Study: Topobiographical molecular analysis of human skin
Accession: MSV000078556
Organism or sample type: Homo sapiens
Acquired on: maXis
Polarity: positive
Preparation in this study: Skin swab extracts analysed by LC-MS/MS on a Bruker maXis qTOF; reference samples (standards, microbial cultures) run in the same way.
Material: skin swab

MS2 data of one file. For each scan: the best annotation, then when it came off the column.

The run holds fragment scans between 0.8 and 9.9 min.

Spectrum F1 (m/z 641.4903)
moderate, 10 to 40%: 133.0854 [C6H13O3+]	177.1129 [C8H17O4+]	221.1362 [C10H21O5+]	271.2592 [C17H35O2+]	326.2005	341.1741
major, over 40%: 325.1978 [C18H29O5+]	337.1047	459.2791 [C20H43O11+ loss of C13H26]	641.4820 [precursor]
Spectrum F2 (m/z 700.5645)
minor, up to 10%: 133.0851 [C6H13O3+]	177.1105 [C8H17O4+]	313.3116 [C20H41O2+]	314.3124	343.1532	459.2798 [C20H43O11+]	684.5350	685.5334
moderate, 10 to 40%: 683.5328 [C36H75O11+ loss of NH3]
major, over 40%: 700.5561 [precursor]
Spectrum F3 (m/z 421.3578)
minor, up to 10%: 134.0900	135.1004 [C6H15O3+]	195.1225 [C8H19O5+]	240.1521	271.2586 [C17H35O2+ loss of C6H14O4]	315.2950
moderate, 10 to 40%: 177.1116
major, over 40%: 133.0854	239.1476 [C10H23O6+ loss of C13H26]	421.3524 [precursor]
Spectrum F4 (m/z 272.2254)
minor, up to 10%: 165.1627 [C12H21+ loss of C3H9NO3]	255.2183
moderate, 10 to 40%: 90.0554 [C3H8NO2+ loss of C12H22O]	95.0853 [C7H11+ loss of C8H19NO3]	97.1012 [C7H13+ loss of C8H17NO3]	109.1006 [C8H13+ loss of C7H17NO3]	123.1172 [C9H15+ loss of C6H15NO3]	184.1776	254.2087 [C15H28NO2+ loss of H2O]
major, over 40%: 183.1743 [C12H23O+ loss of C3H7NO2]
Spectrum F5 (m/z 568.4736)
minor, up to 10%: 133.0883	177.1124	265.1653	553.4519
moderate, 10 to 40%: 313.3109	327.2036	357.3370	552.4500 [C29H62NO8+ loss of CH4]
major, over 40%: 551.4517 [C30H63O8+ loss of NH3]	568.4787 [precursor]
Spectrum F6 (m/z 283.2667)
major, over 40%: 107.0854 [C8H11+ loss of C10H24O2]	111.1166 [C8H15+ loss of C10H20O2]	121.1010 [C9H13+ loss of C9H22O2]	135.1165 [C10H15+ loss of C8H20O2]	139.1118 [C9H15O+ loss of C9H20O]	149.1325 [C11H17+ loss of C7H18O2]	151.1472 [C11H19+ loss of C7H16O2]	153.1288	247.2413 [C18H31+ loss of 2 H2O]	265.2516 [C18H33O+ loss of H2O]
Spectrum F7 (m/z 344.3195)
minor, up to 10%: 164.0779	225.2214 [C15H29O+ loss of C5H13NO2]	242.2437 [C15H32NO+ loss of C5H10O2]	344.3161 [precursor]
moderate, 10 to 40%: 105.0349	278.2818 [C19H36N+ loss of CH6O3]	309.2967	326.3086
major, over 40%: 163.0750	308.2939 [C20H38NO+ loss of 2 H2O]
Spectrum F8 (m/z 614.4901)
minor, up to 10%: 133.0853 [C6H13O3+]	177.1110 [C8H17O4+]	265.1670	315.2866 [C19H39O3+]	416.2531	599.4604
moderate, 10 to 40%: 415.2558 [C18H39O10+ loss of C13H29N]	598.4606
major, over 40%: 597.4548 [C31H65O10+ loss of NH3]	614.4835 [precursor]
Spectrum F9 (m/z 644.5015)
minor, up to 10%: 133.0865 [C6H13O3+]	177.1134	221.1387 [C10H21O5+]	257.2459 [C16H33O2+]	459.2812 [C20H43O11+ loss of C12H27N]	629.4705	642.4910
moderate, 10 to 40%: 627.4665 [C32H67O11+ loss of NH3]	628.4661 [C31H66NO11+ loss of CH4]
major, over 40%: 644.4935

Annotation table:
F1 (641.4903): Ion C33H69O11+, likely [M+H]+ of C33H68O11; structure open. Class: Organooxygen compounds. Retention 6.7 min.
Candidates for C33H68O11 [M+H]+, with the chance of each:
  24% C13-Alcohol-10-ethoxylate, CCCCCCCCCCCCCOCCOCCOCCOCCOCCOCCOCCOCCOCCOCCO
  4% CC(C)CCCCCCCCCCOCCOCCOCCOCCOCCOCCOCCOCCOCCOCCO
  72% not listed
F2 (700.5645): Ion C36H78NO11+, likely [M+NH4]+ of C36H74O11; structure open. Class: Organooxygen compounds. (p = 0.92). Retention 7.9 min.
Candidates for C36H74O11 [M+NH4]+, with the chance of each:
  48% CCCCCCCCCCCCCCCCOCCOCCOCCOCCOCCOCCOCCOCCOCCOCCO
  52% not listed
F3 (421.3578): Ion C23H49O6+, likely [M+H]+ of C23H48O6; structure open. (p = 0.92). Retention 6.8 min.
Candidates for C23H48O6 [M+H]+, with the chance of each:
  15% 2-[2-[2-[2-(2-tridecoxyethoxy)ethoxy]ethoxy]ethoxy]ethanol, CCCCCCCCCCCCCOCCOCCOCCOCCOCCO
  4% CC(C)CCCCCCCCCCOCCOCCOCCOCCOCCO
  81% not listed
F4 (272.2254): Ion C15H30NO3+, likely [M+H]+ of C15H29NO3; structure open. Class: Carboxylic acids and derivatives. Retention 5.7 min.
F5 (568.4736): The ion is C30H66NO8+. Class: Organooxygen compounds. (p = 0.97). Retention 8.0 min.
F6 (283.2667): The ion is C18H35O2+. Retention 7.8 min.
F7 (344.3195): Ion C20H42NO3+, likely [M+H]+ of C20H41NO3; structure open. (p = 0.95). Retention 5.2 min.
F8 (614.4901): Ion C31H68NO10+, likely [M+NH4]+ of C31H64O10; structure open. Class: Organooxygen compounds. (p = 0.94). Retention 6.7 min.
Candidates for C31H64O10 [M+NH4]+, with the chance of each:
  30% CCCCCCCCCCCCCOCCOCCOCCOCCOCCOCCOCCOCCOCCO
  7% CC(C)CCCCCCCCCCOCCOCCOCCOCCOCCOCCOCCOCCOCCO
  6% CCCCCCCCCCC(C)COCCOCCOCCOCCOCCOCCOCCOCCOCCO
  57% not listed
F9 (644.5015): The ion is C32H70NO11+. Class: Organooxygen compounds. (p = 1.00). Retention 6.6 min.
